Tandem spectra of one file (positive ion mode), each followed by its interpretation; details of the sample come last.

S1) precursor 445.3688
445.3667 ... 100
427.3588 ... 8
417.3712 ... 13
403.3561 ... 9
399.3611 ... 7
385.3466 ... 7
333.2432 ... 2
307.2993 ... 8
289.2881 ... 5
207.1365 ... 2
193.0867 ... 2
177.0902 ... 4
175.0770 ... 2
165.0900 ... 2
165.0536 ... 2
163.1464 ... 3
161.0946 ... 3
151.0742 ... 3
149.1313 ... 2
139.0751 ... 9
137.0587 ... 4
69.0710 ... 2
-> The ion is C29H49O3+. Estimated probability 0.98. Elutes at 299 s.
Peaks:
- 137.0587 C8H9O2+
- 139.0751 C8H11O2+
- 149.1313 C11H17+
- 151.0742 C9H11O2+
- 161.0946 C11H13O+
- 165.0536 C9H9O3+
- 165.0900 C10H13O2+
- 177.0902 C11H13O2+
- 193.0867 C11H13O3+
- 207.1365 C13H19O2+
- 289.2881 C21H37+
- 307.2993 C21H39O+
- 333.2432 C21H33O3+
- 385.3466 C27H45O+ (C2H4O2 lost)
- 399.3611 C28H47O+ (CH2O2 lost)
- 403.3561 C27H47O2+ (C2H2O lost)
- 417.3712 C28H49O2+ (CO lost)
- 427.3588 C29H47O2+ (H2O lost)
- 445.3667 precursor

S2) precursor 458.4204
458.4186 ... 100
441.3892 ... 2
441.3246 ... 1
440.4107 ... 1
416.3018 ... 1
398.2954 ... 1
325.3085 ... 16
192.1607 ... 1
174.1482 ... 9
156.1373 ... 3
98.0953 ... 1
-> Ion C27H56NO4+, likely [M+H]+ of C27H55NO4; structure open. Estimated probability 0.93. Elutes at 299 s.
Peaks:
- 98.0953 C6H12N+
- 156.1373 C9H18NO+
- 174.1482 C9H20NO2+
- 325.3085 C21H41O2+
- 440.4107 C27H54NO3+ (H2O lost)
- 458.4186 precursor
Ranked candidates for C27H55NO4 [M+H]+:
- CCCCCCCCCCCCCCCCCC(=O)OC(C)CN(CC(C)O)CC(C)O (in silico) (0.10)
- not listed (0.90)

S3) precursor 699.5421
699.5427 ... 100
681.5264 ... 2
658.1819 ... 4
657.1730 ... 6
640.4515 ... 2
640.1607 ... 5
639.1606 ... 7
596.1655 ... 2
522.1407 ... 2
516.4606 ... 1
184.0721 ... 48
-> SM 34:3;O2, C39H75N2O6P, [M+H]+; sphingomyelin by its class-specific fragments. Elutes at 300 s.
Peaks:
- 184.0721 C5H15NO4P+
- 699.5427 precursor

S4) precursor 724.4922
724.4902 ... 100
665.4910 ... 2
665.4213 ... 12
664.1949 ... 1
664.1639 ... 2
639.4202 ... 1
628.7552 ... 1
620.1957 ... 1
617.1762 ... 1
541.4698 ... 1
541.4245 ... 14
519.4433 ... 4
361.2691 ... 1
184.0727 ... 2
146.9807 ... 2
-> Ion C38H72NNaO8P+, likely [M+Na]+ of C38H72NO8P; structure open. Estimated probability 0.97. Elutes at 302 s.
Peaks:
- 146.9807 C2H5NaO4P+
- 361.2691 C21H38NaO3+
- 724.4902 precursor

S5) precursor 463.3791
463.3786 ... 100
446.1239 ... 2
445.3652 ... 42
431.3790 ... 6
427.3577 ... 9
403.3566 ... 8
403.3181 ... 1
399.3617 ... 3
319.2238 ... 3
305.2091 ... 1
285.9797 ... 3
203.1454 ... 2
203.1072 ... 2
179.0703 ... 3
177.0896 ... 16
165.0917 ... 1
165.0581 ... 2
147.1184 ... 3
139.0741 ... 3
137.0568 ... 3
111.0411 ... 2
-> The ion is C29H51O4+. Estimated probability 1.00. Elutes at 304 s.
Peaks:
- 139.0741 C8H11O2+
- 177.0896 C11H13O2+
- 179.0703 C10H11O3+
- 319.2238 C20H31O3+
- 399.3617 C28H47O+ (CH2O2 + H2O lost)
- 403.3566 C27H47O2+ (C2H4O2 lost)
- 427.3577 C29H47O2+ (2 H2O lost)
- 445.3652 C29H49O3+ (H2O lost)
- 463.3786 precursor

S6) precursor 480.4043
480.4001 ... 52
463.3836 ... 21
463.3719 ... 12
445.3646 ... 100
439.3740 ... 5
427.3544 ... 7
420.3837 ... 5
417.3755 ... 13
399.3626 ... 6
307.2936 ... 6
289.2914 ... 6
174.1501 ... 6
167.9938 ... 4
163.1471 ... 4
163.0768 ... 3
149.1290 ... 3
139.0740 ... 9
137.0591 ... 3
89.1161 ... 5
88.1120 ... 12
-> The ion is C29H54NO4+. This ion alone may not settle the call. Estimated probability 0.97. Elutes at 305 s.
Peaks:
- 139.0740 C8H11O2+
- 163.1471 C12H19+
- 399.3626 C28H47O+ (CH7NO3 lost)
- 420.3837 C27H50NO2+ (C2H4O2 lost)
- 427.3544 C29H47O2+ (2 H2O + NH3 lost)
- 445.3646 C29H49O3+ (H2O + NH3 lost)
- 480.4001 precursor

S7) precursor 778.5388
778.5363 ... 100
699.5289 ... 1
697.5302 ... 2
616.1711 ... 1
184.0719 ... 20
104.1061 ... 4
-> [M+H]+ of PC 36:6, C44H76NO8P (rule-based lipid annotation). Elutes at 310 s.
Peaks:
- 104.1061 C5H14NO+
- 184.0719 C5H15NO4P+
- 778.5363 precursor

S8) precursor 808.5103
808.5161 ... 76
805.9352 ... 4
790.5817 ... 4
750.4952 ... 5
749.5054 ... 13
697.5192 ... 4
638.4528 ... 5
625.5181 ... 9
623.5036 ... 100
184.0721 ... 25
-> phosphatidylserine; PS 38:6; C44H74NO10P; [M+H]+. Elutes at 312 s.
Peaks:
- 625.5181 C41H69O4+
- 808.5161 precursor

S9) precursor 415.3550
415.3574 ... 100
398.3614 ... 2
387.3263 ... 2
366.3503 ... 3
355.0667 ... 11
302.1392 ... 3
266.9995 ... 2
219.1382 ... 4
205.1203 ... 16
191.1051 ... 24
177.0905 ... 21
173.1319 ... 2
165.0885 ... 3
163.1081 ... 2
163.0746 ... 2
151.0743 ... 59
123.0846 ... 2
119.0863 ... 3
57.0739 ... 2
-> The ion is C28H47O2+. Estimated probability 0.99. Elutes at 316 s.
Peaks:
- 119.0863 C9H11+
- 151.0743 C9H11O2+
- 177.0905 C11H13O2+
- 191.1051 C12H15O2+
- 219.1382 C14H19O2+
- 415.3574 precursor
Ranked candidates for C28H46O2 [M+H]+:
- CC(C)=CCCC(C)CCCC(C)CCCC1(C)CCc2cc(O)c(C)c(C)c2O1 (0.12)
- CC(C)=CCCC(C)CCCC(C)CCCC1(C)CCc2c(C)c(O)cc(C)c2O1 (0.07)
- not listed (0.81)

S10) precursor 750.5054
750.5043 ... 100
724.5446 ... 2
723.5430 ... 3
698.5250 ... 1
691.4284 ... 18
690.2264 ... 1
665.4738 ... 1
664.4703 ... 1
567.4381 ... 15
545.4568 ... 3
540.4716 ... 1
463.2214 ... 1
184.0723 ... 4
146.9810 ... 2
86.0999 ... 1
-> Ion C40H74NNaO8P+, likely [M+Na]+ of C40H74NO8P; structure open. Likely class: Glycerophospholipids. Estimated probability 0.96. Elutes at 318 s.
Peaks:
- 146.9810 C2H5NaO4P+
- 545.4568 C35H61O4+
- 691.4284 C37H65NaO8P+ (C3H9N lost)
- 750.5043 precursor

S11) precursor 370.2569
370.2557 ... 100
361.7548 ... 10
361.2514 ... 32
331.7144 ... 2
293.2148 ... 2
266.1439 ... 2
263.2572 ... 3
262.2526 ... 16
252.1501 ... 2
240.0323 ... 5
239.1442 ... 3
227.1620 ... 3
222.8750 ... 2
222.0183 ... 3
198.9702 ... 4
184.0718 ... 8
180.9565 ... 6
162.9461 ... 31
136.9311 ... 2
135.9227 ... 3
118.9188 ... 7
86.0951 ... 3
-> Unassigned. Elutes at 321 s.

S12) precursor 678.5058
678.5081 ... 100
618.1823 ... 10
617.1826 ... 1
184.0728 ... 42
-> [M+H]+ of PC 28:0, C36H72NO8P (rule-based lipid annotation). Elutes at 322 s.
Peaks:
- 184.0728 C5H15NO4P+
- 678.5081 precursor

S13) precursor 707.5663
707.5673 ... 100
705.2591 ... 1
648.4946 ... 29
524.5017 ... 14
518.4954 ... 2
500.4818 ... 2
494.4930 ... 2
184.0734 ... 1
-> No annotation. Elutes at 322 s.

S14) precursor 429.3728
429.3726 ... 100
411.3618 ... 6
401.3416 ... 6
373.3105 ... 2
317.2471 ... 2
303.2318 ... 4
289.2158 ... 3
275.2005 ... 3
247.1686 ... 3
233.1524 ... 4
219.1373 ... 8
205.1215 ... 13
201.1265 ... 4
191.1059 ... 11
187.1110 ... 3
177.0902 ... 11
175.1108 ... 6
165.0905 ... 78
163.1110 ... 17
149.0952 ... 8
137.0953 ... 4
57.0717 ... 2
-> The ion is C29H49O2+. Estimated probability 0.99. Elutes at 327 s.
Peaks:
- 137.0953 C9H13O+
- 149.0952 C10H13O+
- 163.1110 C11H15O+
- 165.0905 C10H13O2+
- 175.1108 C12H15O+
- 177.0902 C11H13O2+
- 191.1059 C12H15O2+
- 201.1265 C14H17O+
- 205.1215 C13H17O2+
- 219.1373 C14H19O2+
- 233.1524 C15H21O2+
- 303.2318 C20H31O2+
- 401.3416 C27H45O2+ (C2H4 lost)
- 411.3618 C29H47O+ (H2O lost)
- 429.3726 precursor

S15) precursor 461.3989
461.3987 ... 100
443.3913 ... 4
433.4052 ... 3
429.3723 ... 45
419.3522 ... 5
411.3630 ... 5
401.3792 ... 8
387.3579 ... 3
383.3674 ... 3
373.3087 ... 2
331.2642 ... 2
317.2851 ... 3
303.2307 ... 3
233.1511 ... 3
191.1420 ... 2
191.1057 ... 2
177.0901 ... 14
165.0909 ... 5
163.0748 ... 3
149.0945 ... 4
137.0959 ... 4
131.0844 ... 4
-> Ion C30H53O3+, likely [M+H]+ of C30H52O3; structure open. Estimated probability 0.92. Elutes at 328 s.
Peaks:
- 131.0844 C10H11+
- 137.0959 C9H13O+
- 163.0748 C10H11O2+
- 165.0909 C10H13O2+
- 177.0901 C11H13O2+
- 191.1057 C12H15O2+
- 191.1420 C13H19O+
- 303.2307 C20H31O2+
- 317.2851 C22H37O+
- 331.2642 C22H35O2+
- 373.3087 C25H41O2+ (C5H12O lost)
- 383.3674 C28H47+ (C2H6O3 lost)
- 401.3792 C28H49O+ (C2H4O2 lost)
- 411.3630 C29H47O+ (CH6O2 lost)
- 419.3522 C27H47O3+ (C3H6 lost)
- 429.3723 C29H49O2+ (CH4O lost)
- 433.4052 C29H53O2+ (CO lost)
- 461.3987 precursor
Ranked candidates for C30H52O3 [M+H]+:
- COC12OC(C)(CCCC(C)CCCC(C)CCCC(C)C)CCC1=C(C)C(=O)C(C)=C2C (0.23)
- COCc1c(C)c(C)c(O)c2c1OC(C)(CCCC(C)CCCC(C)CCCC(C)C)CC2 (0.11)
- COCc1c(C)c2c(c(C)c1O)CCC(C)(CCCC(C)CCCC(C)CCCC(C)C)O2 (0.06)
- COC1Cc2c(C)c(O)c(C)c(C)c2OC1(C)CCCC(C)CCCC(C)CCCC(C)C (0.06)
- COC(C)(CCCC(C)CCCC(C)CCCC(C)C)CCC1=C(C)C(=O)C(C)=C(C)C1=O (0.06)
- not listed (0.48)

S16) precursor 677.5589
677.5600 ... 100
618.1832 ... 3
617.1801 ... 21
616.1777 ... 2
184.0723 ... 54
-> SM 32:0;O2, C37H77N2O6P, [M+H]+; sphingomyelin by its class-specific fragments. Elutes at 330 s.
Peaks:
- 184.0723 C5H15NO4P+
- 677.5600 precursor

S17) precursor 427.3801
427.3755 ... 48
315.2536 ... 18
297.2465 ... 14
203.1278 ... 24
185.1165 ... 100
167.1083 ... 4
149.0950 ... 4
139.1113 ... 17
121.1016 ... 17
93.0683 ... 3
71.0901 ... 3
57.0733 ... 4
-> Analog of Di(2-ethylhexyl) adipate (CCCCC(CC)COC(=O)CCCCC(=O)OCC(CC)CCCC); mass difference +56.0626, +C4H8. Likely C26H50O4, observed as [M+H]+. The scaffold is a hypothesis. Elutes at 331 s.
Peaks:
- 185.1165 C10H17O3+
- 203.1278 C10H19O4+
- 315.2536 C18H35O4+
- 427.3755 precursor

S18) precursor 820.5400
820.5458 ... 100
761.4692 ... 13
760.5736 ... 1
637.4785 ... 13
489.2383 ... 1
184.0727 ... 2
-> Ion C44H80NNaO9P+, likely [M+Na]+ of C44H80NO9P; structure open. Estimated probability 0.91. Elutes at 334 s.
Peaks:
- 489.2383 C25H39NaO6P+
- 761.4692 C41H71NaO9P+ (C3H9N lost)
- 820.5458 precursor

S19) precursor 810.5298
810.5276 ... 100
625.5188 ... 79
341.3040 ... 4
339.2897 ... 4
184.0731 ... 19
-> PS 38:5, C44H76NO10P, [M+H]+; phosphatidylserine by its class-specific fragments. Elutes at 336 s.
Peaks:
- 339.2897 C21H39O3+
- 341.3040 C21H41O3+
- 810.5276 precursor

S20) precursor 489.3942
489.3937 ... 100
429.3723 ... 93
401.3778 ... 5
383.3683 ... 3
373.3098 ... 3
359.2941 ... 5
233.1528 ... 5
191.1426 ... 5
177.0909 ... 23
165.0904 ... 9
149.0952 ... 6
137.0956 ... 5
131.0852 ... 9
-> The ion is C31H53O4+. Estimated probability 0.98. Elutes at 344 s.
Peaks:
- 131.0852 C10H11+
- 137.0956 C9H13O+
- 149.0952 C10H13O+
- 165.0904 C10H13O2+
- 177.0909 C11H13O2+
- 191.1426 C13H19O+
- 233.1528 C15H21O2+
- 359.2941 C24H39O2+
- 401.3778 C28H49O+ (C3H4O3 lost)
- 429.3723 C29H49O2+ (C2H4O2 lost)
- 489.3937 precursor

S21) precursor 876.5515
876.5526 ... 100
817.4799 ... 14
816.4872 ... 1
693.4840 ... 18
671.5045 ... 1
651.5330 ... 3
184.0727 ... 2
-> Ion C50H80NNaO8P+, likely [M+Na]+ of C50H80NO8P; structure open. Likely class: Glycerophospholipids. Estimated probability 0.90. Elutes at 349 s.
Peaks:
- 817.4799 C47H71NaO8P+ (C3H9N lost)
- 876.5526 precursor

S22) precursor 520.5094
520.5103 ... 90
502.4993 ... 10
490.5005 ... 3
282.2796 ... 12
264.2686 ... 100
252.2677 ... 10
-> The ion is C34H66NO2+. Estimated probability 1.00. Elutes at 352 s.
Peaks:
- 252.2677 C17H34N+
- 264.2686 C18H34N+
- 282.2796 C18H36NO+
- 502.4993 C34H64NO+ (H2O lost)
- 520.5103 precursor

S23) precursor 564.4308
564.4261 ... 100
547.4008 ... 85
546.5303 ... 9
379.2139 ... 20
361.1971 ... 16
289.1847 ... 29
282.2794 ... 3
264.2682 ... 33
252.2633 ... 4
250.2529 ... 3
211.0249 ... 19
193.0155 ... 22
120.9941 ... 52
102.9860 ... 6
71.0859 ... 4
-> The ion is C30H62NO6S+. Estimated probability 0.93. Elutes at 352 s.
Peaks:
- 71.0859 C5H11+
- 120.9941 C3H5O3S+
- 193.0155 C6H9O5S+
- 264.2682 C18H34N+
- 289.1847 C18H27NS+•
- 379.2139 C18H35O6S+
- 547.4008 C30H59O6S+ (NH3 lost)
- 564.4261 precursor

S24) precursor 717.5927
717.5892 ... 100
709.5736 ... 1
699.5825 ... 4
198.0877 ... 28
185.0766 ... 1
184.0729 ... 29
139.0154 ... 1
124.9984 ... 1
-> Lipid: SM 35:1;O2 (C40H81N2O6P, [M+H]+). Only the total of carbons and double bonds is known. Elutes at 352 s.
Peaks:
- 139.0154 C3H8O4P+
- 184.0729 C5H15NO4P+
- 198.0877 C6H17NO4P+
- 699.5825 C40H80N2O5P+ (H2O lost)
- 717.5892 precursor

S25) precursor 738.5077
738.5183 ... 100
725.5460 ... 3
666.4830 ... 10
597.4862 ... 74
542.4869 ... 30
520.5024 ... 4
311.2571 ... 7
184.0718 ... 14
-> The ion is C41H73NO8P+. Likely class: Glycerophospholipids. Estimated probability 0.99. Elutes at 352 s.
Peaks:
- 184.0718 C5H15NO4P+
- 311.2571 C19H35O3+
- 597.4862 C39H65O4+
- 666.4830 C38H69NO6P+ (C3H4O2 lost)

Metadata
Organism: Homo sapiens
Preparation in this study: Serum lipid extraction.
Method: LC-QTOF positive mode
Clinical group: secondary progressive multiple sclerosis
Material: serum
Project: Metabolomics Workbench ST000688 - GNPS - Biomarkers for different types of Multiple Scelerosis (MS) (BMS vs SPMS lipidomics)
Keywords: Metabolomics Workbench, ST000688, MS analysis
